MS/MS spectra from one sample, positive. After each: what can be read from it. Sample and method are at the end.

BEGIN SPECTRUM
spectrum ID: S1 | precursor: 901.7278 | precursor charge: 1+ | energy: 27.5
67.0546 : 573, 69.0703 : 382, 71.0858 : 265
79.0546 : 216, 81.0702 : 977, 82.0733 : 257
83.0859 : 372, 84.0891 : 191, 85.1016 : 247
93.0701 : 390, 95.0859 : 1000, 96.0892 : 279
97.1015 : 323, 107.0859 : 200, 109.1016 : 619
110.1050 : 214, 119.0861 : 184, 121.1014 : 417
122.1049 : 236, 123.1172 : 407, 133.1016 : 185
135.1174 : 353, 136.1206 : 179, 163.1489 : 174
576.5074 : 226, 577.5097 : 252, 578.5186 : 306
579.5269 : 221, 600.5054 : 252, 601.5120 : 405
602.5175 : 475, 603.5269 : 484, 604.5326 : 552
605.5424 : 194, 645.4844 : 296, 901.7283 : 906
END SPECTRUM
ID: Ion formula probably C57H98NaO6+. Observed at 20.6 min.
Fragment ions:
  67.0546 C5H7+
  69.0703 C5H9+
  71.0858 C5H11+
  79.0546 C6H7+
  81.0702 C6H9+
  83.0859 C6H11+
  85.1016 C6H13+
  93.0701 C7H9+
  95.0859 C7H11+
  97.1015 C7H13+
  107.0859 C8H11+
  109.1016 C8H13+
  119.0861 C9H11+
  121.1014 C9H13+
  123.1172 C9H15+
  133.1016 C10H13+
  135.1174 C10H15+
  163.1489 C12H19+
  645.4844 C41H66NaO4+
  901.7283 C57H98NaO6+ precursor

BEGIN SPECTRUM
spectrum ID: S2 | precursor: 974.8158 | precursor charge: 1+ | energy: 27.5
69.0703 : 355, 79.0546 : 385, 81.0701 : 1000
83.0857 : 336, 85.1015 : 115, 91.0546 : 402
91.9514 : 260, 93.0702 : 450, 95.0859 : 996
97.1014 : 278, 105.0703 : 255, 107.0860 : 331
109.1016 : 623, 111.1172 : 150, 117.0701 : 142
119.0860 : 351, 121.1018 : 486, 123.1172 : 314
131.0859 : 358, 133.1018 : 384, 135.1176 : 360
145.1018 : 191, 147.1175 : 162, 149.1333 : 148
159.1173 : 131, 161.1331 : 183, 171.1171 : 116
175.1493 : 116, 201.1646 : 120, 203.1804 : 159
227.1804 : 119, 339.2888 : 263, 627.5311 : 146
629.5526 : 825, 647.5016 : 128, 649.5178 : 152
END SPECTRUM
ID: Ion formula probably C63H108NO6+. Observed at 20.6 min.
Fragment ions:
  69.0703 C5H9+
  79.0546 C6H7+
  81.0701 C6H9+
  83.0857 C6H11+
  85.1015 C6H13+
  91.0546 C7H7+
  93.0702 C7H9+
  95.0859 C7H11+
  97.1014 C7H13+
  105.0703 C8H9+
  107.0860 C8H11+
  109.1016 C8H13+
  111.1172 C8H15+
  117.0701 C9H9+
  119.0860 C9H11+
  121.1018 C9H13+
  123.1172 C9H15+
  131.0859 C10H11+
  133.1018 C10H13+
  135.1176 C10H15+
  145.1018 C11H13+
  147.1175 C11H15+
  149.1333 C11H17+
  159.1173 C12H15+
  161.1331 C12H17+
  171.1171 C13H15+
  175.1493 C13H19+
  201.1646 C15H21+
  203.1804 C15H23+
  227.1804 C17H23+
  339.2888 C21H39O3+
  629.5526 C41H73O4+
  647.5016 C43H67O4+
  649.5178 C43H69O4+

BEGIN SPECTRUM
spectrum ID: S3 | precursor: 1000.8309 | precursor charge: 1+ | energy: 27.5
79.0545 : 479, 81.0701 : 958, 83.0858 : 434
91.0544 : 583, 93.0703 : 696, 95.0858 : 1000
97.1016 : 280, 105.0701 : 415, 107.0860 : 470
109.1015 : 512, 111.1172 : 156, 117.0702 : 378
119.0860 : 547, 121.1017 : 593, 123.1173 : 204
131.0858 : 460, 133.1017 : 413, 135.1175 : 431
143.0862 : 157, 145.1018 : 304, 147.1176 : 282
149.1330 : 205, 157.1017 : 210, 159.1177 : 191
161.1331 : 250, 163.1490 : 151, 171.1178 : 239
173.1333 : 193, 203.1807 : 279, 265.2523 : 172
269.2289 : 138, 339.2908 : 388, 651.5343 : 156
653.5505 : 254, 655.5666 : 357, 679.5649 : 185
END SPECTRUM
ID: Ion formula probably C65H110NO6+. Observed at 20.6 min.
Fragment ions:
  79.0545 C6H7+
  81.0701 C6H9+
  83.0858 C6H11+
  91.0544 C7H7+
  93.0703 C7H9+
  95.0858 C7H11+
  97.1016 C7H13+
  105.0701 C8H9+
  107.0860 C8H11+
  109.1015 C8H13+
  111.1172 C8H15+
  117.0702 C9H9+
  119.0860 C9H11+
  121.1017 C9H13+
  123.1173 C9H15+
  131.0858 C10H11+
  133.1017 C10H13+
  135.1175 C10H15+
  143.0862 C11H11+
  145.1018 C11H13+
  147.1176 C11H15+
  149.1330 C11H17+
  157.1017 C12H13+
  159.1177 C12H15+
  161.1331 C12H17+
  163.1490 C12H19+
  171.1178 C13H15+
  173.1333 C13H17+
  203.1807 C15H23+
  265.2523 C18H33O+
  269.2289 C20H29+
  339.2908 C21H39O3+
  651.5343 C43H71O4+
  653.5505 C43H73O4+
  655.5666 C43H75O4+
  679.5649 C45H75O4+

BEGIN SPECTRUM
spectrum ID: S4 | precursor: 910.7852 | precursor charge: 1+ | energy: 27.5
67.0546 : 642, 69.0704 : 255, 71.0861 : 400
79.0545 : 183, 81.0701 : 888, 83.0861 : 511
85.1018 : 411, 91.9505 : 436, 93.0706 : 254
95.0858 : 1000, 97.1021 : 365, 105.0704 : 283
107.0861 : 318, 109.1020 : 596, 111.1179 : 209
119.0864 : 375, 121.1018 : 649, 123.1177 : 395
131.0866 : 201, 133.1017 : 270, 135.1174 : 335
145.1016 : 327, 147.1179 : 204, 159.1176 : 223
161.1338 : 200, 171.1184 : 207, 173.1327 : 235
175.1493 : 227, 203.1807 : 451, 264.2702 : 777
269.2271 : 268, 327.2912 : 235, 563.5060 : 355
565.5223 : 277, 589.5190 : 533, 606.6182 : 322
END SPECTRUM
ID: Ion formula C58H104NO6+; adduct and structure open. Observed at 20.6 min.
Fragment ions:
  67.0546 C5H7+
  69.0704 C5H9+
  71.0861 C5H11+
  79.0545 C6H7+
  81.0701 C6H9+
  83.0861 C6H11+
  85.1018 C6H13+
  93.0706 C7H9+
  95.0858 C7H11+
  97.1021 C7H13+
  105.0704 C8H9+
  107.0861 C8H11+
  109.1020 C8H13+
  111.1179 C8H15+
  119.0864 C9H11+
  121.1018 C9H13+
  123.1177 C9H15+
  131.0866 C10H11+
  133.1017 C10H13+
  135.1174 C10H15+
  145.1016 C11H13+
  147.1179 C11H15+
  159.1176 C12H15+
  161.1338 C12H17+
  171.1184 C13H15+
  173.1327 C13H17+
  175.1493 C13H19+
  203.1807 C15H23+
  264.2702 C18H34N+
  269.2271 C20H29+
  327.2912 C20H39O3+
  563.5060 C36H67O4+
  565.5223 C36H69O4+
  589.5190 C38H69O4+
  606.6182 C40H80NO2+

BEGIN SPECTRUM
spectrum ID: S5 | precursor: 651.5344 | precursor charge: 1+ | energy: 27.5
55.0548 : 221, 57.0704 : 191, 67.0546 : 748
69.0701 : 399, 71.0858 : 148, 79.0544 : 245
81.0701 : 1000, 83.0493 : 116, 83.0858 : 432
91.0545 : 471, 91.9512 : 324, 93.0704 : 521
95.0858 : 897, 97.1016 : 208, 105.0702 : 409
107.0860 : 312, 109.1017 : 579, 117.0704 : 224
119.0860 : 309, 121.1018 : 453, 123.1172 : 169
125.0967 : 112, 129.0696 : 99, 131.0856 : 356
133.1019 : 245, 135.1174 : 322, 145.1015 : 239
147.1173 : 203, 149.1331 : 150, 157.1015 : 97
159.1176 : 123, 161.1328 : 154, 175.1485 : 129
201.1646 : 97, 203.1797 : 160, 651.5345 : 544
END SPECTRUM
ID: Precursor ion composition C43H71O4+; no structure assigned. Possibly an in-source product of S3. Observed at 20.6 min.
Fragment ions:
  55.0548 C4H7+
  57.0704 C4H9+
  67.0546 C5H7+
  69.0701 C5H9+
  71.0858 C5H11+
  79.0544 C6H7+
  81.0701 C6H9+
  83.0493 C5H7O+
  83.0858 C6H11+
  91.0545 C7H7+
  93.0704 C7H9+
  95.0858 C7H11+
  97.1016 C7H13+
  105.0702 C8H9+
  107.0860 C8H11+
  109.1017 C8H13+
  117.0704 C9H9+
  119.0860 C9H11+
  121.1018 C9H13+
  123.1172 C9H15+
  125.0967 C8H13O+
  129.0696 C10H9+
  131.0856 C10H11+
  133.1019 C10H13+
  135.1174 C10H15+
  145.1015 C11H13+
  147.1173 C11H15+
  149.1331 C11H17+
  157.1015 C12H13+
  159.1176 C12H15+
  161.1328 C12H17+
  175.1485 C13H19+
  201.1646 C15H21+
  203.1797 C15H23+
  651.5345 C43H71O4+ precursor

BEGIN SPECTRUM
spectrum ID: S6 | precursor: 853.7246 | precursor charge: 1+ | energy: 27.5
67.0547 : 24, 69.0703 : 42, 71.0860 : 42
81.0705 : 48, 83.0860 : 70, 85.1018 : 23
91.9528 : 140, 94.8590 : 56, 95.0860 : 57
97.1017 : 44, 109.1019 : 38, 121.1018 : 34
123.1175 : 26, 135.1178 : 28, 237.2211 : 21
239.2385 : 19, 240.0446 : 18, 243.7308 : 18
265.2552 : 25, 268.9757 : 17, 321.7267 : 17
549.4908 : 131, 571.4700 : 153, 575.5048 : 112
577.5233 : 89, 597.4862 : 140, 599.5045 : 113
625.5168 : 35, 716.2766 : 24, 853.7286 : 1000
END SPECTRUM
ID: C53H98NaO6+; most likely C53H98O6 as [M+Na]+. No structure assigned. Observed at 20.7 min.
Fragment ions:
  67.0547 C5H7+
  69.0703 C5H9+
  71.0860 C5H11+
  81.0705 C6H9+
  83.0860 C6H11+
  85.1018 C6H13+
  95.0860 C7H11+
  97.1017 C7H13+
  109.1019 C8H13+
  121.1018 C9H13+
  123.1175 C9H15+
  135.1178 C10H15+
  239.2385 C16H31O+
  265.2552 C18H33O+
  577.5233 C37H69O4+
  597.4862 C37H66NaO4+
  625.5168 C39H70NaO4+
  853.7286 C53H98NaO6+ precursor

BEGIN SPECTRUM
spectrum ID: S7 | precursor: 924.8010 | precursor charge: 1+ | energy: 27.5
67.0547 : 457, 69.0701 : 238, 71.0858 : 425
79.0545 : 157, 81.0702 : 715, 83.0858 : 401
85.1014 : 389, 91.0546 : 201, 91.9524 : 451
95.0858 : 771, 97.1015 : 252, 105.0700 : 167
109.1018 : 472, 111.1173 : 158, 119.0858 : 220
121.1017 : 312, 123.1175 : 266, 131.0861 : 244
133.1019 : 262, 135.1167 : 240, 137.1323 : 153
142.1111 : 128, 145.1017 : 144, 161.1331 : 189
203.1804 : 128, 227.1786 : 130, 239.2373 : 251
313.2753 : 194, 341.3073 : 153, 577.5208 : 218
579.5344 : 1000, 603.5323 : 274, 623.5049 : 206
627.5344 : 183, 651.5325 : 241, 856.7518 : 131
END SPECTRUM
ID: C59H106NO6+; most likely C59H102O6 as [M+NH4]+. No structure assigned. Observed at 21.0 min.
Fragment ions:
  67.0547 C5H7+
  69.0701 C5H9+
  71.0858 C5H11+
  79.0545 C6H7+
  81.0702 C6H9+
  83.0858 C6H11+
  85.1014 C6H13+
  91.0546 C7H7+
  95.0858 C7H11+
  97.1015 C7H13+
  105.0700 C8H9+
  109.1018 C8H13+
  111.1173 C8H15+
  119.0858 C9H11+
  121.1017 C9H13+
  123.1175 C9H15+
  131.0861 C10H11+
  133.1019 C10H13+
  135.1167 C10H15+
  137.1323 C10H17+
  145.1017 C11H13+
  161.1331 C12H17+
  203.1804 C15H23+
  227.1786 C17H23+
  239.2373 C16H31O+
  313.2753 C19H37O3+
  341.3073 C21H41O3+
  577.5208 C37H69O4+
  579.5344 C37H71O4+
  603.5323 C39H71O4+
  623.5049 C41H67O4+
  627.5344 C41H71O4+
  651.5325 C43H71O4+
  856.7518 C58H98NO3+ (loss of CH8O3)

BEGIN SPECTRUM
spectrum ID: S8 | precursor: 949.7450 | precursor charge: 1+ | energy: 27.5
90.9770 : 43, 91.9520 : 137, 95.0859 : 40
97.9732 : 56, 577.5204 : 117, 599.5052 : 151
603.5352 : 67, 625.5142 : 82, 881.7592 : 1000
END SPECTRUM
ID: No confident match or formula. Observed at 21.1 min.

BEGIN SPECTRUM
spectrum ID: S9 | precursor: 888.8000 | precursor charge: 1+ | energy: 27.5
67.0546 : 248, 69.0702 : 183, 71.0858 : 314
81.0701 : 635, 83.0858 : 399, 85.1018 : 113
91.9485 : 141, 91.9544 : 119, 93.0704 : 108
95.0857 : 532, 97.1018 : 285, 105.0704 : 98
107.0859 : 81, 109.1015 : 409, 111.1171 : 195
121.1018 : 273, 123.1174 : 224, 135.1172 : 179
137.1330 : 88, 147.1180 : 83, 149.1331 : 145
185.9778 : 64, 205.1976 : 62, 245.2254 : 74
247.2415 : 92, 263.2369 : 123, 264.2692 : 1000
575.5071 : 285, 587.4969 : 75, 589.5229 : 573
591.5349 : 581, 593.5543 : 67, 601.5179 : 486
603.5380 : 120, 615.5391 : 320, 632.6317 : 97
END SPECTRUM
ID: Ion formula C56H106NO6+; adduct and structure open. Observed at 21.1 min.
Fragment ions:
  67.0546 C5H7+
  69.0702 C5H9+
  71.0858 C5H11+
  81.0701 C6H9+
  83.0858 C6H11+
  85.1018 C6H13+
  93.0704 C7H9+
  95.0857 C7H11+
  97.1018 C7H13+
  105.0704 C8H9+
  107.0859 C8H11+
  109.1015 C8H13+
  111.1171 C8H15+
  121.1018 C9H13+
  123.1174 C9H15+
  135.1172 C10H15+
  137.1330 C10H17+
  147.1180 C11H15+
  149.1331 C11H17+
  245.2254 C18H29+
  247.2415 C18H31+
  263.2369 C18H31O+
  264.2692 C18H34N+
  575.5071 C37H67O4+
  589.5229 C38H69O4+
  591.5349 C38H71O4+
  593.5543 C38H73O4+
  601.5179 C39H69O4+
  603.5380 C39H71O4+
  615.5391 C40H71O4+
  632.6317 C42H82NO2+

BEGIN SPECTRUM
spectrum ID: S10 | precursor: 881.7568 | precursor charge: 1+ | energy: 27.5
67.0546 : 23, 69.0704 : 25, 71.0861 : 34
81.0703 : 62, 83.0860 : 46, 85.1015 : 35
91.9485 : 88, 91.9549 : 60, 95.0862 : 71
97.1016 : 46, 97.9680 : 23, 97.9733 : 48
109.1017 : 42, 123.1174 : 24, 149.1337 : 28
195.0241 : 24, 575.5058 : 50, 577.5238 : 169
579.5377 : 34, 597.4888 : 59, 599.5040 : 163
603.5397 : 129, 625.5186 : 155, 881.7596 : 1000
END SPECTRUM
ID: Ion formula probably C55H102NaO6+. Observed at 21.3 min.
Fragment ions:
  67.0546 C5H7+
  69.0704 C5H9+
  71.0861 C5H11+
  81.0703 C6H9+
  83.0860 C6H11+
  85.1015 C6H13+
  95.0862 C7H11+
  97.1016 C7H13+
  109.1017 C8H13+
  123.1174 C9H15+
  149.1337 C11H17+
  577.5238 C37H69O4+
  597.4888 C37H66NaO4+
  603.5397 C39H71O4+
  625.5186 C39H70NaO4+
  881.7596 C55H102NaO6+ precursor

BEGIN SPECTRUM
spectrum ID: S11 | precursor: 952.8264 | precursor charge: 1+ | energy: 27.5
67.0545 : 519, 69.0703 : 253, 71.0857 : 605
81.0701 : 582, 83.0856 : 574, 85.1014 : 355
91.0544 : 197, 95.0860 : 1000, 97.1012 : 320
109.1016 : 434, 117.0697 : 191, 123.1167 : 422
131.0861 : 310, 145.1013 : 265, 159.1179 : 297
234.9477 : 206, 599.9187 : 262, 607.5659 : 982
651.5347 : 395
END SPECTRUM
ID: C61H110NO6+; most likely C61H106O6 as [M+NH4]+. No structure assigned. Observed at 21.3 min.
Fragment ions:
  67.0545 C5H7+
  69.0703 C5H9+
  71.0857 C5H11+
  81.0701 C6H9+
  83.0856 C6H11+
  85.1014 C6H13+
  91.0544 C7H7+
  95.0860 C7H11+
  97.1012 C7H13+
  109.1016 C8H13+
  117.0697 C9H9+
  123.1167 C9H15+
  131.0861 C10H11+
  145.1013 C11H13+
  159.1179 C12H15+
  607.5659 C39H75O4+
  651.5347 C43H71O4+

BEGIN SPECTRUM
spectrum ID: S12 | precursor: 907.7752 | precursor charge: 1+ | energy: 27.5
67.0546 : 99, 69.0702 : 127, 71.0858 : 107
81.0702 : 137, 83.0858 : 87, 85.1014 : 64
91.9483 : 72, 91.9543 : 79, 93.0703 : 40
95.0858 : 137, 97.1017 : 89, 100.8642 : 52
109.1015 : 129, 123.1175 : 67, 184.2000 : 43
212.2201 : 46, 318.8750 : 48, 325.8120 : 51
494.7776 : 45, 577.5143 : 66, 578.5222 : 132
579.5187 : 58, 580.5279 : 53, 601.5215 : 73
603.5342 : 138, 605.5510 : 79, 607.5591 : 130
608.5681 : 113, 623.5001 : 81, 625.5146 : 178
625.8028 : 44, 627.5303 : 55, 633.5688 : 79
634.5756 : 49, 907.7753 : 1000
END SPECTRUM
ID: Ion formula probably C57H104NaO6+. Observed at 21.3 min.
Fragment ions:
  67.0546 C5H7+
  69.0702 C5H9+
  71.0858 C5H11+
  81.0702 C6H9+
  83.0858 C6H11+
  85.1014 C6H13+
  93.0703 C7H9+
  95.0858 C7H11+
  97.1017 C7H13+
  109.1015 C8H13+
  123.1175 C9H15+
  579.5187 C40H67O2+
  623.5001 C39H68NaO4+
  625.5146 C39H70NaO4+
  627.5303 C39H72NaO4+
  907.7753 C57H104NaO6+ precursor

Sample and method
Sample origin: Mus musculus
MS platform: Thermo Q Exactive Orbitrap
Run details: material: blood plasma; treatment: dimethyl fumarate; medium: control diet; chromatography: Reversed phase; Thermo Acclaim C30 (150 x 2.1mm,3um); sample source: Plasma; diet: ctrl
Study: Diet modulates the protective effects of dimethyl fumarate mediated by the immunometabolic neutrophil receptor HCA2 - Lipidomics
